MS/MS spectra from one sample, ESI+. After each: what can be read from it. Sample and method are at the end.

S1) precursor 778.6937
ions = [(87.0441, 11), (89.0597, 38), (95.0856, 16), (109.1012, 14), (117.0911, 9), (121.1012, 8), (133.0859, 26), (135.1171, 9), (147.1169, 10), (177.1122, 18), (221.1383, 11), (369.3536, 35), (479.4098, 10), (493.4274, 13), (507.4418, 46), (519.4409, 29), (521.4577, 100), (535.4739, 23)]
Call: Ion C48H92NO6+, likely [M+NH4]+ of C48H88O6; structure open. (p = 0.94). Eluted at 11.3 min. Energy setting: 35.
Peak formulas, by exact mass: 535.4739 C34H63O4+; 521.4577 C33H61O4+; 519.4409 C33H59O4+; 507.4418 C32H59O4+; 493.4274 C31H57O4+; 479.4098 C30H55O4+; 147.1169 C11H15+; 135.1171 C10H15+; 121.1012 C9H13+; 117.0911 C6H13O2+; 109.1012 C8H13+; 95.0856 C7H11+; 87.0441 C4H7O2+

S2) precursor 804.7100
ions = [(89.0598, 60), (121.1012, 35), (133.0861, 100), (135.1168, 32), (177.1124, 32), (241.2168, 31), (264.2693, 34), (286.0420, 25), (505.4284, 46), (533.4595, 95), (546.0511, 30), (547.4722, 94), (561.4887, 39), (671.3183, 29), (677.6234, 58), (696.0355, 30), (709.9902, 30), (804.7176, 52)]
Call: The ion is best explained as C50H94NO6+. Eluted at 11.3 min. Energy setting: 35.
Peak formulas, by exact mass: 804.7176 C50H94NO6+ (precursor); 677.6234 C47H81O2+; 561.4887 C36H65O4+; 547.4722 C35H63O4+; 264.2693 C18H34N+; 241.2168 C15H29O2+; 135.1168 C10H15+; 121.1012 C9H13+

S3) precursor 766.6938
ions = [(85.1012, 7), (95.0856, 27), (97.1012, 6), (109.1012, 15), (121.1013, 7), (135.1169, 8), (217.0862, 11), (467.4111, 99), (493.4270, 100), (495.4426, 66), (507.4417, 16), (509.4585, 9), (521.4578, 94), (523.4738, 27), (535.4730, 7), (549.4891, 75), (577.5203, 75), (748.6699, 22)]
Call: triacylglycerol; TG 44:1; C47H88O6; [M+NH4]+. Eluted at 11.5 min. Energy setting: 35.
Peak formulas, by exact mass: 577.5203 C37H69O4+; 549.4891 C35H65O4+; 535.4730 C34H63O4+; 523.4738 C33H63O4+; 521.4578 C33H61O4+; 509.4585 C32H61O4+; 507.4417 C32H59O4+; 495.4426 C31H59O4+; 493.4270 C31H57O4+; 467.4111 C29H55O4+; 217.0862 C13H13O3+; 135.1169 C10H15+; 121.1013 C9H13+; 109.1012 C8H13+; 97.1012 C7H13+; 95.0856 C7H11+; 85.1012 C6H13+

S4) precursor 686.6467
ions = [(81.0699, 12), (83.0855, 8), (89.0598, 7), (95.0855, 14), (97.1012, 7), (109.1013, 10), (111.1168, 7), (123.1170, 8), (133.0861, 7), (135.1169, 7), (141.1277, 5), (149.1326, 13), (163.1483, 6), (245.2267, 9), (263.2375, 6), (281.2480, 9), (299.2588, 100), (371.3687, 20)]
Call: Formula only (level 4): C45H80O3, [M+NH4]+. Eluted at 11.5 min. Energy setting: 35.
Peak formulas, by exact mass: 371.3687 C27H47+; 299.2588 C18H35O3+; 281.2480 C18H33O2+; 263.2375 C18H31O+; 245.2267 C18H29+; 163.1483 C12H19+; 149.1326 C11H17+; 141.1277 C9H17O+; 135.1169 C10H15+; 123.1170 C9H15+; 111.1168 C8H15+; 109.1013 C8H13+; 97.1012 C7H13+; 95.0855 C7H11+; 83.0855 C6H11+; 81.0699 C6H9+

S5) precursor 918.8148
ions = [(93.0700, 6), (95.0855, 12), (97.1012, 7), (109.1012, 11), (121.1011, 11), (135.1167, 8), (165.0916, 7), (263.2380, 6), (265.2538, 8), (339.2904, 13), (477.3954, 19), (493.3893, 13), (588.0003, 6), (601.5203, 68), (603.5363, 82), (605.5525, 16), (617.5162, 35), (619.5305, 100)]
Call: Ion C57H108NO7+, likely [M+NH4]+ of C57H104O7; structure open. (p = 0.96). Eluted at 11.5 min. Energy setting: 35.
Peak formulas, by exact mass: 619.5305 C39H71O5+; 617.5162 C39H69O5+; 605.5525 C39H73O4+; 603.5363 C39H71O4+; 601.5203 C39H69O4+; 493.3893 C30H53O5+; 477.3954 C30H53O4+; 339.2904 C21H39O3+; 265.2538 C18H33O+; 263.2380 C18H31O+; 165.0916 C10H13O2+; 135.1167 C10H15+; 121.1011 C9H13+; 109.1012 C8H13+; 97.1012 C7H13+; 95.0855 C7H11+; 93.0700 C7H9+

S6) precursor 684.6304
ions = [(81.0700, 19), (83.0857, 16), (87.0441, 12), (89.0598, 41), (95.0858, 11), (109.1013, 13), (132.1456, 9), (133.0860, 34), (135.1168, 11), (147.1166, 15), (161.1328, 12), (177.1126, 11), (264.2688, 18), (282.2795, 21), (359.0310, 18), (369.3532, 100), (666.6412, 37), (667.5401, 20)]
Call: Composition C45H82NO3+; not identified further. (p = 0.91). Eluted at 11.6 min. Energy setting: 35.
Peak formulas, by exact mass: 369.3532 C27H45+; 282.2795 C18H36NO+; 264.2688 C18H34N+; 161.1328 C12H17+; 147.1166 C11H15+; 135.1168 C10H15+; 109.1013 C8H13+; 95.0858 C7H11+; 87.0441 C4H7O2+; 83.0857 C6H11+; 81.0700 C6H9+

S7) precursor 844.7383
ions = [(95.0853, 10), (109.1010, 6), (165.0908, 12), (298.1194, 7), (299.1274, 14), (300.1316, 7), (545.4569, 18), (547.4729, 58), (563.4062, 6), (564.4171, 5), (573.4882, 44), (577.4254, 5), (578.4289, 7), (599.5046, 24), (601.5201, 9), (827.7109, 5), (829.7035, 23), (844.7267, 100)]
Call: [M+NH4]+ of TG 50:4, C53H94O6 (rule-based lipid annotation). Eluted at 11.6 min. Energy setting: 35.
Peak formulas, by exact mass: 827.7109 C53H95O6+ (loss of NH3); 601.5201 C39H69O4+; 599.5046 C39H67O4+; 573.4882 C37H65O4+; 547.4729 C35H63O4+; 545.4569 C35H61O4+; 299.1274 C18H19O4+; 165.0908 C10H13O2+; 109.1010 C8H13+; 95.0853 C7H11+

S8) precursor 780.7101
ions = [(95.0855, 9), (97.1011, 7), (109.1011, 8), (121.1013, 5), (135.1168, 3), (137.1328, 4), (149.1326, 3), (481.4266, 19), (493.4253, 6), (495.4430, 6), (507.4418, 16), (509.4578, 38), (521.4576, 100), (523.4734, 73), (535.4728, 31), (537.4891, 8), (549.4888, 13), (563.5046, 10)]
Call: [M+NH4]+ of TG 45:1, C48H90O6 (rule-based lipid annotation). Eluted at 11.6 min. Energy setting: 35.
Peak formulas, by exact mass: 563.5046 C36H67O4+; 549.4888 C35H65O4+; 537.4891 C34H65O4+; 535.4728 C34H63O4+; 523.4734 C33H63O4+; 521.4576 C33H61O4+; 509.4578 C32H61O4+; 507.4418 C32H59O4+; 495.4430 C31H59O4+; 493.4253 C31H57O4+; 481.4266 C30H57O4+; 121.1013 C9H13+; 109.1011 C8H13+; 97.1011 C7H13+; 95.0855 C7H11+

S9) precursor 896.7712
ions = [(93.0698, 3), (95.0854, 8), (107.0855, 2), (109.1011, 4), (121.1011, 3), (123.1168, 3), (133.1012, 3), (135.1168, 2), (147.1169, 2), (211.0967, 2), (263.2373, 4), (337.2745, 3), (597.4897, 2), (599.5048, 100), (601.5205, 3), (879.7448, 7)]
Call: Level 3: TG 54:6 | C57H98O6 | [M+NH4]+. Eluted at 11.6 min. Energy setting: 35.
Peak formulas, by exact mass: 879.7448 C57H99O6+ (loss of NH3); 599.5048 C39H67O4+; 263.2373 C18H31O+; 95.0854 C7H11+

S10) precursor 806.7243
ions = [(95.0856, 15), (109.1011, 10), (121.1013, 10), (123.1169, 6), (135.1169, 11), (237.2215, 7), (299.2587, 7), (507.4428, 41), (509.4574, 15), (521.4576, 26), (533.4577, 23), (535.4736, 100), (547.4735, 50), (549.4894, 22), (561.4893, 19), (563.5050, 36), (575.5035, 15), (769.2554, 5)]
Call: Lipid: TG 47:2 (C50H92O6, [M+NH4]+). Eluted at 11.7 min. Energy setting: 35.
Peak formulas, by exact mass: 575.5035 C37H67O4+; 563.5050 C36H67O4+; 561.4893 C36H65O4+; 549.4894 C35H65O4+; 547.4735 C35H63O4+; 535.4736 C34H63O4+; 533.4577 C34H61O4+; 521.4576 C33H61O4+; 509.4574 C32H61O4+; 507.4428 C32H59O4+; 299.2587 C18H35O3+; 237.2215 C16H29O+; 135.1169 C10H15+; 123.1169 C9H15+; 121.1013 C9H13+; 109.1011 C8H13+; 95.0856 C7H11+

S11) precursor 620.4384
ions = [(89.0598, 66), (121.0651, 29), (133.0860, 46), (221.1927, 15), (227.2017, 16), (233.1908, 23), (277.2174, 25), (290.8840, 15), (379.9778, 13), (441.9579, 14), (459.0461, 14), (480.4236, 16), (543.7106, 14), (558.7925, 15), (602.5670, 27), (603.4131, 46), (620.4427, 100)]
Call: Ion C32H62NO10+, likely [M+NH4]+ of C32H58O10; structure open. (p = 0.92). Eluted at 11.8 min. Energy setting: 35.
Peak formulas, by exact mass: 620.4427 C32H62NO10+ (precursor); 277.2174 C18H29O2+; 233.1908 C16H25O+; 227.2017 C14H27O2+; 121.0651 C8H9O+; 89.0598 C4H9O2+
Candidates for C32H58O10 [M+NH4]+, with the chance of each: Igepal CA, CC(C)(C)CC(C)(C)c1ccc(OCCOCCOCCOCCOCCOCCOCCOCCOCCO)cc1 (28%); CCCCCCCCc1ccc(OCCOCCOCCOCCOCCOCCOCCOCCOCCO)cc1 (17%); CCCCCCCCc1ccccc1OCCOCCOCCOCCOCCOCCOCCOCCOCCO (3%); something else (52%)

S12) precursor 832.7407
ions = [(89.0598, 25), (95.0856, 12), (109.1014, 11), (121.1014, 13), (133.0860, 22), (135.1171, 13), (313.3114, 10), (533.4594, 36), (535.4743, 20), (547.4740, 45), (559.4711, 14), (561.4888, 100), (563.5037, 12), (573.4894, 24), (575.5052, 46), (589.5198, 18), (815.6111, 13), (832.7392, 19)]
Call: [M+NH4]+ of TG 49:3, C52H94O6 (rule-based lipid annotation). Eluted at 11.8 min. Energy setting: 35.
Peak formulas, by exact mass: 832.7392 C52H98NO6+ (precursor); 589.5198 C38H69O4+; 575.5052 C37H67O4+; 573.4894 C37H65O4+; 563.5037 C36H67O4+; 561.4888 C36H65O4+; 559.4711 C36H63O4+; 547.4740 C35H63O4+; 535.4743 C34H63O4+; 313.3114 C20H41O2+; 135.1171 C10H15+; 121.1014 C9H13+; 109.1014 C8H13+; 95.0856 C7H11+

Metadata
Organism: Homo sapiens
Mass spectrometer: Obitrap ID-X Tribrid
Clinical group: deceased body donor
Time: 219 days post-mortem
Method: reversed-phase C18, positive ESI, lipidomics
Material: tibial bone
Decomposition stage: Skeletonised
Title: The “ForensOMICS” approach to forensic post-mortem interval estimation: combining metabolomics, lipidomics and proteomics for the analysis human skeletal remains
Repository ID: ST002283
